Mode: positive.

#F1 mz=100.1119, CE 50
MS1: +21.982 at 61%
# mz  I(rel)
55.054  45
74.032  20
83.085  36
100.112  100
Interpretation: The ion is C6H14N+. Observed at 196 s.
Annotated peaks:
100.112 = C6H14N+ precursor
83.085 = C6H11+ (NH3 lost)
55.054 = C4H7+ (C2H7N lost)

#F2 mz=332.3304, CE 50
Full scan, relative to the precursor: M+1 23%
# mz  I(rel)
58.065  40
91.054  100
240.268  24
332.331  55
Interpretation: [M]+ of C23H42N: Benzyl-dimethyl-tetradecylammonium, CCCCCCCCCCCCCC[N+](C)(C)Cc1ccccc1, or an isomer much like it. Class: Benzene and substituted derivatives. Observed at 196 s.
Candidates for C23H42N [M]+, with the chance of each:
Benzyl-dimethyl-tetradecylammonium, CCCCCCCCCCCCCC[N+](C)(C)Cc1ccccc1, p=0.97
other, p=0.03
Annotated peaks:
332.331 = C23H42N+ precursor
240.268 = C16H34N+ (C7H8 lost)
91.054 = C7H7+
58.065 = C3H8N+

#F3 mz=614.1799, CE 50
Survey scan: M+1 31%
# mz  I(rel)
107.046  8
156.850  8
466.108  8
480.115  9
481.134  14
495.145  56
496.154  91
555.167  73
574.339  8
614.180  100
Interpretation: Unknown. Observed at 196 s.

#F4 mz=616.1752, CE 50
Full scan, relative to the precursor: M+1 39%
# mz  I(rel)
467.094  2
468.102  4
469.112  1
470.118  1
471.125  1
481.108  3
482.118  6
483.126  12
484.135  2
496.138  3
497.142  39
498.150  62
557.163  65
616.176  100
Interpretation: Unassigned. Observed at 197 s.

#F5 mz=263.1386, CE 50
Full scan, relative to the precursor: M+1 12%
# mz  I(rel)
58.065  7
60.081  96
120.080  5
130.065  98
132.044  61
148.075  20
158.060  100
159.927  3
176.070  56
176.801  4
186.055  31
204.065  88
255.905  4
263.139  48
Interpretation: The ion is C14H19N2O3+. Observed at 198 s.
Annotated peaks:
263.139 = C14H19N2O3+ precursor
204.065 = C11H10NO3+ (C3H9N lost)
186.055 = C11H8NO2+ (C3H11NO lost)
176.070 = C10H10NO2+ (C4H9NO lost)
158.060 = C10H8NO+
148.075 = C9H10NO+
132.044 = C8H6NO+
130.065 = C9H8N+
120.080 = C8H10N+
60.081 = C3H10N+
58.065 = C3H8N+

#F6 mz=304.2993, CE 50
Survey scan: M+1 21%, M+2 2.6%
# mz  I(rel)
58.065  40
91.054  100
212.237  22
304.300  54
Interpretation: The ion is C21H38N+. Class: Benzene and substituted derivatives. Observed at 198 s.
Annotated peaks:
304.300 = C21H38N+ precursor
212.237 = C14H30N+ (C7H8 lost)
91.054 = C7H7+
58.065 = C3H8N+

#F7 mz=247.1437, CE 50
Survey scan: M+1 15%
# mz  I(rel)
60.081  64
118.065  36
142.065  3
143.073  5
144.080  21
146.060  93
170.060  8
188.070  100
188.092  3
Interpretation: Putatively Hypaphorine (C14H18N2O2, [M+H]+): C[N+](C)(C)C(Cc1c[nH]c2ccccc12)C(=O)[O-]. (Organic acids and derivatives / Carboxylic acids and derivatives). Observed at 199 s.
Annotated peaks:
188.070 = C11H10NO2+ (C3H9N lost)
170.060 = C11H8NO+ (C3H11NO lost)
146.060 = C9H8NO+
144.080 = C10H10N+
142.065 = C10H8N+
118.065 = C8H8N+ (*c1c[nH]c2ccccc12)
60.081 = C3H10N+ protonated trimethylamine

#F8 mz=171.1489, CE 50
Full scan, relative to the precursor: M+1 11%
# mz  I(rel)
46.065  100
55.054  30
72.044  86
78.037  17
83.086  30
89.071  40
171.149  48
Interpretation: Best structure, with high confidence: 3-Cyclohexyl-1,1-dimethylurea, CN(C)C(=O)NC1CCCCC1 (C9H18N2O, [M+H]+). Observed at 200 s.
Candidates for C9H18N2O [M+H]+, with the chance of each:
3-Cyclohexyl-1,1-dimethylurea, CN(C)C(=O)NC1CCCCC1, p=0.92
other, p=0.08
Annotated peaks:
171.149 = C9H19N2O+ precursor
89.071 = C3H9N2O+ (C6H10 lost)
83.086 = C6H11+ (*C1CCCCC1)
72.044 = C3H6NO+ (C6H13N lost)
55.054 = C4H7+
46.065 = C2H8N+

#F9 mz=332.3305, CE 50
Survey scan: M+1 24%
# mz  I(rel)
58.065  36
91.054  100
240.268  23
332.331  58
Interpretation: [M]+ of C23H42N: Benzyl-dimethyl-tetradecylammonium, CCCCCCCCCCCCCC[N+](C)(C)Cc1ccccc1, or an isomer much like it. Observed at 201 s.
Candidates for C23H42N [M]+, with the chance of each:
Benzyl-dimethyl-tetradecylammonium, CCCCCCCCCCCCCC[N+](C)(C)Cc1ccccc1, p=0.97
other, p=0.03
Annotated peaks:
332.331 = C23H42N+ precursor
240.268 = C16H34N+ (C7H8 lost)
91.054 = C7H7+
58.065 = C3H8N+

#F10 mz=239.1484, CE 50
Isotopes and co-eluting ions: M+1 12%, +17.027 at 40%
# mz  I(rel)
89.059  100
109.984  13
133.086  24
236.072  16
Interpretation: The ion is C10H23O6+. Possibly formed in the source. Observed at 201 s.
Annotated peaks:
133.086 = C6H13O3+
89.059 = C4H9O2+

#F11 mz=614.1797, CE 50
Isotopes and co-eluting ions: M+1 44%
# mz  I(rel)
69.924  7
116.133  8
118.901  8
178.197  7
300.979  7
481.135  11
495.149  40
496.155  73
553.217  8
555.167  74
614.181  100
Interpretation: No confident match or formula. Observed at 201 s.

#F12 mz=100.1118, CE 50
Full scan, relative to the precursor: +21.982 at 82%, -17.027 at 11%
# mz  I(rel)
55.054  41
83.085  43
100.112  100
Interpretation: The ion is C6H14N+. Observed at 201 s.
Annotated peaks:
100.112 = C6H14N+ precursor
83.085 = C6H11+ (NH3 lost)
55.054 = C4H7+ (C2H7N lost)

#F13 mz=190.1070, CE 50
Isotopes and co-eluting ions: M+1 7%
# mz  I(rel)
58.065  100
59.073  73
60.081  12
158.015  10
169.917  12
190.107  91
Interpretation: The ion is C8H16NO4+. Class: Carboxylic acids and derivatives. Observed at 202 s.
Annotated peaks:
190.107 = C8H16NO4+ precursor
60.081 = C3H10N+
58.065 = C3H8N+

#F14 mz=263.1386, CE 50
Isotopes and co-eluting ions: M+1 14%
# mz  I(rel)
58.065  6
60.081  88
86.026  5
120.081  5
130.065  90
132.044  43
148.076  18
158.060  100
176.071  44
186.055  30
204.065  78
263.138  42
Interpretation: The ion is C14H19N2O3+. Observed at 203 s.
Candidates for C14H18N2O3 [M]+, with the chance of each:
C[N+](C)(C)C(Cc1c[nH]c2ccc(O)cc12)C(=O)[O-], p=0.30
other, p=0.70
Annotated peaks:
263.138 = C14H19N2O3+ precursor
204.065 = C11H10NO3+ (C3H9N lost)
186.055 = C11H8NO2+ (C3H11NO lost)
176.071 = C10H10NO2+ (C4H9NO lost)
158.060 = C10H8NO+
148.076 = C9H10NO+
132.044 = C8H6NO+
130.065 = C9H8N+
120.081 = C8H10N+
60.081 = C3H10N+
58.065 = C3H8N+

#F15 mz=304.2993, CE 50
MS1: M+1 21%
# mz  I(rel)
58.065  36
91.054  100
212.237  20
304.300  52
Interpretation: The ion is C21H38N+. Class: Benzene and substituted derivatives. Observed at 203 s.
Annotated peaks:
304.300 = C21H38N+ precursor
212.237 = C14H30N+ (C7H8 lost)
91.054 = C7H7+
58.065 = C3H8N+

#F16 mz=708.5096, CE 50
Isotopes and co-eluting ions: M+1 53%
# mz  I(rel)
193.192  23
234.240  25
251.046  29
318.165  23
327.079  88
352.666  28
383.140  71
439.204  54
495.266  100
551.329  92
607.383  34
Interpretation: Unknown. Observed at 203 s.

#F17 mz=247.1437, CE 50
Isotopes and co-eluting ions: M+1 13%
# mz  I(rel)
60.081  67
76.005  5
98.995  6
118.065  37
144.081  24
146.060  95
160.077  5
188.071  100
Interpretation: C14H18N2O2, seen as [M+H]+. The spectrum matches Hypaphorine, c12ccccc1[nH]cc2CC(C(=O)[O-])[N+](C)(C)C (MSI level 2). Observed at 204 s.
Annotated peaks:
188.071 = C11H10NO2+ (C3H9N lost)
146.060 = C9H8NO+
144.081 = C10H10N+
118.065 = C8H8N+ (*c1c[nH]c2ccccc12)
60.081 = C3H10N+ protonated trimethylamine

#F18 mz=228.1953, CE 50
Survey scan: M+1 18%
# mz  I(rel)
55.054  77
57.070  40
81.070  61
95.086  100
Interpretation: The ion is C13H26NO2+. Observed at 204 s.
Candidates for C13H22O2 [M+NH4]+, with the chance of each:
Neryl propionate, CCC(=O)OCC=C(C)CCC=C(C)C, p=0.35
other, p=0.65
Annotated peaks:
95.086 = C7H11+
81.070 = C6H9+
57.070 = C4H9+
55.054 = C4H7+

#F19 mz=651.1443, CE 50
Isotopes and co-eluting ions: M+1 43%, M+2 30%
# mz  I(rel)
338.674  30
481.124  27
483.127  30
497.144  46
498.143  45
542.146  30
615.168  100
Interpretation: Unknown. Observed at 204 s.

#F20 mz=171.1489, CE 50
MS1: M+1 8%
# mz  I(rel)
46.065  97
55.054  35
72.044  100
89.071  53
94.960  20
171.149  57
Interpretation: C9H19N2O+; most likely C9H18N2O as [M+H]+. No structure assigned. Class: Organic carbonic acids and derivatives. Observed at 205 s.
Candidates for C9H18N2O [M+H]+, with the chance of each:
3-Cyclohexyl-1,1-dimethylurea, CN(C)C(=O)NC1CCCCC1, p=0.19
other, p=0.81
Annotated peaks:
171.149 = C9H19N2O+ precursor
89.071 = C3H9N2O+ (C6H10 lost)
72.044 = C3H6NO+ (C6H13N lost)
55.054 = C4H7+
46.065 = C2H8N+

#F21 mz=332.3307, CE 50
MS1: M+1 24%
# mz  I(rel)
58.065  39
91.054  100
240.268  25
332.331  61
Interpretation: [M]+ of C23H42N: Benzyl-dimethyl-tetradecylammonium, CCCCCCCCCCCCCC[N+](C)(C)Cc1ccccc1, or an isomer much like it. Class: Benzene and substituted derivatives. Observed at 205 s.
Candidates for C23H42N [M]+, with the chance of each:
Benzyl-dimethyl-tetradecylammonium, CCCCCCCCCCCCCC[N+](C)(C)Cc1ccccc1, p=0.97
other, p=0.03
Annotated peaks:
332.331 = C23H42N+ precursor
240.268 = C16H34N+ (C7H8 lost)
91.054 = C7H7+
58.065 = C3H8N+

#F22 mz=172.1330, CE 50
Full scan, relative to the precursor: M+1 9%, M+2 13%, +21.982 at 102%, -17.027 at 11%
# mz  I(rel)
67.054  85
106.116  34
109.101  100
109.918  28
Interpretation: The ion is C9H18NO2+. Observed at 206 s.
Annotated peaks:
109.101 = C8H13+ (CH5NO2 lost)
67.054 = C5H7+

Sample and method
Species: Homo sapiens (uninfected)
MS platform: Thermo Orbitrap Exploris 240
Run details: treatment: vehicle (DMSO); time: 12 h; material: red blood cells; health: uninfected; chromatography: HILIC; Atlantis Premier BEH Z-HILIC (100 x 2.1mm, 1.7um)
Project: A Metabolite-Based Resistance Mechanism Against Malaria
